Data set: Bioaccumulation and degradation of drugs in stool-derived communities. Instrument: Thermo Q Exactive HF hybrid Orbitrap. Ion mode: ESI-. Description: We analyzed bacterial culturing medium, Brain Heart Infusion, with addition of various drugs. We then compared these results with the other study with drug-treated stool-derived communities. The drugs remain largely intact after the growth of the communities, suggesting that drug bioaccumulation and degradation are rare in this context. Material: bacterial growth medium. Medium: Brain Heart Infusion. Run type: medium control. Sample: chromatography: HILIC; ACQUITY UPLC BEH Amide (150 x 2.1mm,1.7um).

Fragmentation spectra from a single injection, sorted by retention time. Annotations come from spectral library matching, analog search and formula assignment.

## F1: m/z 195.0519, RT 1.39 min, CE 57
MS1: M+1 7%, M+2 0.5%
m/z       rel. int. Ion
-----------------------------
110.0353  6.3       C4H4N3O- (loss of C3H3NO2)
121.9988  0.8
123.0069  0.9
136.0383  1.8
137.0223  16.4
138.0300  1.3
156.0408  1.0
179.9842  0.5
180.0284  43.9
180.0666  0.6
195.0520  100.0     C7H7N4O3- precursor
Call: The ion is C7H7N4O3-.

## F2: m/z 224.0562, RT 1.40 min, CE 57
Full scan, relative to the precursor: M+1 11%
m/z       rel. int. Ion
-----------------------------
65.0021   8.5       C4HO- (loss of C6H9NO4)
74.0236   11.5      C2H4NO2- (loss of C8H6O3)
87.0864   2.4
91.0180   16.1
100.0031  100.0     C3H2NO3- (loss of C7H8O2)
108.0208  22.2
109.9795  2.3
123.0443  37.8      C7H7O2- (loss of C3H3NO3)
164.0346  17.9      C8H6NO3- (loss of C2H4O2)
165.0424  13.5
180.0663  16.5      C9H10NO3- (loss of CO2)
198.0285  2.2
224.0563  43.1      C10H10NO5- precursor
Call: The ion is C10H10NO5-. Class: Carboxylic acids and derivatives.

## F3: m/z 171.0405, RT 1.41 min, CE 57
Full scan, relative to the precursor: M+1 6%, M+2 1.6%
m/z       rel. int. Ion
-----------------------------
80.8753   1.3
99.0191   1.3
100.0395  100.0     C4H6NO2- (loss of C2HNO2)
104.9345  1.4
127.0503  13.0      C5H7N2O2- (loss of CO2)
128.0345  10.5      C5H6NO3- (loss of HNCO)
168.0962  1.3
171.0406  6.3       C6H7N2O4- precursor
Call: The ion is C6H7N2O4-.

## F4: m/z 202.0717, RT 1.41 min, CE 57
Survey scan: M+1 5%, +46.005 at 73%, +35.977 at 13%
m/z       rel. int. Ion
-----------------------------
58.0288   23.0      C2H4NO- (loss of C6H8O4)
80.0358   11.2      CH6NO3- (loss of C7H6O2)
83.0132   15.5      C4H3O2- (loss of C4H9NO3)
86.0238   15.2      C3H4NO2- (loss of C5H8O3)
91.0988   13.8
100.0396  48.5      C4H6NO2- (loss of C4H6O3)
112.0395  100.0     C5H6NO2- (loss of C3H6O3)
128.0347  48.2      C5H6NO3- (loss of C3H6O2)
139.1339  12.6
147.1268  11.9
202.0717  22.9      C8H12NO5- precursor
Call: Ion formula probably C8H12NO5-.

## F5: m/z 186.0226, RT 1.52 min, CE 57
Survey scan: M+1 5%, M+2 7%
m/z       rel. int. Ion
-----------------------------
96.0448   11.4      C5H6NO- (loss of C2H2O2S)
108.0445  19.7      C6H6NO- (loss of CH2O2S)
119.1349  9.0
142.0324  100.0     C6H8NOS- (loss of CO2)
186.0225  13.2      C7H8NO3S- precursor
Call: C7H8NO3S-; most likely C7H9NO3S as [M-H]-. No structure assigned.
Candidates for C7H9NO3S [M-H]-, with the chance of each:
- O=C(O)C1CSC2CCC(=O)N21 (0.22)
- O=C1CCC2(C(=O)O)SCCN12 (0.06)
- 2-(2-oxopropylidene)-1,3-thiazolidine-4-carboxylic acid, CC(=O)C=C1NC(C(=O)O)CS1 (0.03)
- none of these (0.69)

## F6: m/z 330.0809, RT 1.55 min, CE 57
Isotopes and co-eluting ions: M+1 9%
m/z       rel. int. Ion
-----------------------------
68.9950   89.4      CF3-
91.0180   29.5
112.9848  100.0     C2F3O2-
288.0891  35.8
Call: C11H15F3NO7-; most likely C9H15NO5 as [M+CF3COO]-. No structure assigned. This ion alone may not settle the call.

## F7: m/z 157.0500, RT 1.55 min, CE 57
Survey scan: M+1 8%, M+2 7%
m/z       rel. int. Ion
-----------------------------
71.0325   15.1
86.9819   14.4
89.0234   20.9      C3H5O3- (loss of C4H4O)
97.0285   46.7      C5H5O2- (loss of C2H4O2)
100.1238  16.7
104.9343  19.3
112.0155  28.6
127.0030  35.5      C5H3O4- (loss of C2H6)
127.0392  74.5      C6H7O3- (loss of CH2O)
142.0264  100.0
157.0496  36.6      C7H9O4- precursor
Call: Ion formula probably C7H9O4-.

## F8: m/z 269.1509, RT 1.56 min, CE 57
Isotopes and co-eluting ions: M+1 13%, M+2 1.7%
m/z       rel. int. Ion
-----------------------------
101.0715  7.1       C4H9N2O- (loss of C9H12O3)
127.0506  37.3      C5H7N2O2- (loss of C8H14O2)
128.0349  7.7       C5H6NO3- (loss of C8H15NO)
140.1072  15.2      C8H14NO- (loss of C5H7NO3)
145.0612  55.2      C5H9N2O3- (loss of C8H12O)
207.1510  11.1
251.1402  6.9       C13H19N2O3- (loss of H2O)
269.1506  100.0     C13H21N2O4- precursor
Call: C13H21N2O4-; most likely C13H22N2O4 as [M-H]-. No structure assigned. Class: Carboxylic acids and derivatives.

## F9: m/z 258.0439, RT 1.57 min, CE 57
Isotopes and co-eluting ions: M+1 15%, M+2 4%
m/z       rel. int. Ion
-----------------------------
79.9564   16.9
80.9641   6.4       HO3S- (loss of C10H11NO2)
149.0602  47.9      C9H9O2- (loss of CH3NO3S)
162.0554  8.1       C9H8NO2- (loss of CH4O3S)
178.0868  100.0     C10H12NO2- (loss of SO3)
221.8419  8.6
258.0440  83.3      C10H12NO5S- precursor
Call: C10H12NO5S-; most likely C10H13NO5S as [M-H]-. No structure assigned.
Candidates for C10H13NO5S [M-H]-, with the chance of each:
- O=S(=O)(O)CC1NCCc2cc(O)c(O)cc21 (0.04)
- CC1NCCc2cc(OS(=O)(=O)O)c(O)cc21 (in silico) (0.03)
- CC1NCCc2cc(O)c(OS(=O)(=O)O)cc21 (in silico) (0.03)
- none of these (0.90)

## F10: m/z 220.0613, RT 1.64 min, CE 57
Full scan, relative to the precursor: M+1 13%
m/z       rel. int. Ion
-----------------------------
63.9614   16.4
86.0254   11.5      C3H4NO2- (loss of C8H6O2)
100.0031  24.9      C3H2NO3- (loss of C8H8O)
119.0493  100.0     C8H7O- (loss of C3H3NO3)
119.8736  12.2
121.1503  13.0
128.0049  11.5
148.0759  27.8      C9H10NO- (loss of C2O3)
176.0708  48.5      C10H10NO2- (loss of CO2)
177.9979  12.1
220.0612  20.9      C11H10NO4- precursor
Call: The ion is C11H10NO4-. Class: Carboxylic acids and derivatives.

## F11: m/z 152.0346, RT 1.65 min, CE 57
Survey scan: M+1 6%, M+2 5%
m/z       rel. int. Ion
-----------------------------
80.0499   2.6
97.8798   2.3
107.0366  12.3
108.0245  2.3
108.0446  100.0     C6H6NO- (loss of CO2)
152.0349  6.2       C7H6NO3- precursor
Call: C7H6NO3-; most likely C7H7NO3 as [M-H]-. No structure assigned. Class: Benzene and substituted derivatives.
Candidates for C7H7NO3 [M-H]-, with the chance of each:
- 5-Aminosalicylic acid, Nc1ccc(O)c(C(=O)O)c1 (0.23)
- 2-Amino-5-hydroxybenzoic acid, Nc1ccc(O)cc1C(=O)O (0.14)
- none of these (0.63)

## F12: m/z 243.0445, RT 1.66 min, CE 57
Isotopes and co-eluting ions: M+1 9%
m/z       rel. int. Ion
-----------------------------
58.9953   13.2      C2H3S- (loss of C7H8N2O4)
74.0238   29.9      C2H4NO2- (loss of C7H7NO2S)
100.0032  47.4      C3H2NO3- (loss of C6H9NOS)
108.0445  65.9      C6H6NO- (loss of C3H5NO3S)
165.0666  23.6      C8H9N2O2- (loss of CH2O2S)
209.0561  51.7      C9H9N2O4- (loss of H2S)
243.0439  100.0     C9H11N2O4S- precursor
Call: C9H11N2O4S-; most likely C9H12N2O4S as [M-H]-. No structure assigned. Class: Carboxylic acids and derivatives.
Candidates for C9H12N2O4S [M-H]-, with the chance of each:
- O=C(O)CNC(=O)C1CSC2CCC(=O)N21 (in silico) (0.20)
- none of these (0.80)

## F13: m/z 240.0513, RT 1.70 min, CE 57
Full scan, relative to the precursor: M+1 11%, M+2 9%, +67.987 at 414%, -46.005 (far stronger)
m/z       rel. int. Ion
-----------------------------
103.0398  31.8      C4H7O3- (loss of C6H3NO3)
160.0393  100.0     C9H6NO2- (loss of CH4O4)
194.0442  46.3      C9H8NO4- (loss of CH2O2)
222.8612  28.2
230.2032  33.8
Call: The ion is C10H10NO6-.

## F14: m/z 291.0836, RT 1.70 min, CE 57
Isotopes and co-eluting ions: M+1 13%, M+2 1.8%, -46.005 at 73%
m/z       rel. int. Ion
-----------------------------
79.9562   10.6
84.0080   13.2      C3H2NO2-
112.0398  6.6       C5H6NO2- (loss of C5H9NO6)
113.0342  7.1       C4H5N2O2- (loss of C6H10O6)
131.8910  5.0
155.0456  12.3      C6H7N2O3- (loss of C4H8O5)
229.0169  6.6
245.0777  100.0     C9H13N2O6- (loss of CH2O2)
Call: The ion is C10H15N2O8-.

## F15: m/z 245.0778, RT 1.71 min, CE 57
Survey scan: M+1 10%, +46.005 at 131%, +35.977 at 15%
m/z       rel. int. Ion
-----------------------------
51.9674   5.1
59.0126   9.3
67.9811   5.5
70.0289   13.7
71.0129   10.1
84.0082   100.0     C3H2NO2- (loss of C6H11NO4)
110.0237  12.1      C5H4NO2- (loss of C4H9NO4)
112.0395  31.4      C5H6NO2- (loss of C4H7NO4)
113.0348  40.1      C4H5N2O2- (loss of C5H8O4)
129.0187  10.1      C5H5O4- (loss of C4H8N2O2)
129.0667  6.0       C5H9N2O2- (loss of C4H4O4)
151.8631  5.3
155.0457  89.4      C6H7N2O3- (loss of C3H6O3)
174.0402  26.8      C6H8NO5- (loss of C3H5NO)
202.0714  6.1       C8H12NO5- (loss of HNCO)
245.0776  91.4      C9H13N2O6- precursor
Call: C9H14N2O6, [M-H]-: 5,6-Dihydrouridine or an isomer (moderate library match). O=C1CCN(C2OC(CO)C(O)C2O)C(=O)N1. (Organic oxygen compounds / Organooxygen compounds) Co-elutes with F14, which gives this ion as a fragment: possibly formed in the source.

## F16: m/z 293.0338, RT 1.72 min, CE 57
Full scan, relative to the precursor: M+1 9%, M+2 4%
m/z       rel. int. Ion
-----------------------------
74.1055   2.0
79.9563   14.8
93.0337   7.8       C6H5O-
96.9594   5.5       HO4S- (loss of C10H12O4)
102.8976  2.1
121.0287  10.2      C7H5O2- (loss of C3H8O6S)
122.0367  7.3
149.0239  3.3
150.0315  56.1
165.0551  90.9      C9H9O3- (loss of CH4O5S)
165.0901  2.2
203.0019  5.2       C7H7O5S- (loss of C3H6O3)
293.0338  100.0     C10H13O8S- precursor
Call: C10H13O8S-; most likely C10H14O8S as [M-H]-. No structure assigned.
Candidates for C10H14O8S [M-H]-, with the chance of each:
- COc1cc(C(O)C(O)CO)ccc1OS(=O)(=O)O (in silico) (0.15)
- none of these (0.85)

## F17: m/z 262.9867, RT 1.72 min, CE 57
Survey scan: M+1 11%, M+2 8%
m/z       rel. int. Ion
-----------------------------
124.0158  27.4
168.0059  100.0
183.0296  56.5      C8H7O5- (loss of SO3)
215.1610  5.8
262.9864  52.9      C8H7O8S- precursor
Call: C8H7O8S-; most likely C8H8O8S as [M-H]-. No structure assigned. Class: Benzene and substituted derivatives.
Candidates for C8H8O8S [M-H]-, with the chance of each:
- 3-hydroxy-5-methoxy-4-(sulfooxy)benzoic acid, COc1cc(C(=O)O)cc(O)c1OS(=O)(=O)O (0.10)
- Methylgallic O-sulfate, COc1c(O)cc(C(=O)O)cc1OS(=O)(=O)O (0.06)
- 4-hydroxy-3-methoxy-5-sulfooxybenzoic acid, COc1cc(C(=O)O)cc(OS(=O)(=O)O)c1O (0.03)
- none of these (0.81)

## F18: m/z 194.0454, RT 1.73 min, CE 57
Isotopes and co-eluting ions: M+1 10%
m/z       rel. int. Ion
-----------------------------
65.0387   2.2
74.0236   3.4       C2H4NO2- (loss of C7H4O2)
76.8986   1.2
93.0337   62.8      C6H5O- (loss of C3H3NO3)
100.0032  14.9      C3H2NO3- (loss of C6H6O)
108.0207  2.4
121.0288  4.6       C7H5O2- (loss of C2H3NO2)
123.0443  1.5
148.0399  4.9       C8H6NO2- (loss of CH2O2)
150.0258  1.6
150.0554  100.0     C8H8NO2- (loss of CO2)
194.0455  64.6      C9H8NO4- precursor
Call: Level 2: Salicyluric acid | C9H9NO4 | [M-H]- | O=C(O)CNC(=O)c1ccccc1O The isomer m-Hydroxyhippuric acid (O=C(O)CNC(=O)c1cccc(O)c1) fits about as well. Compound class: Carboxylic acids and derivatives. May be an in-source fragment of F13.
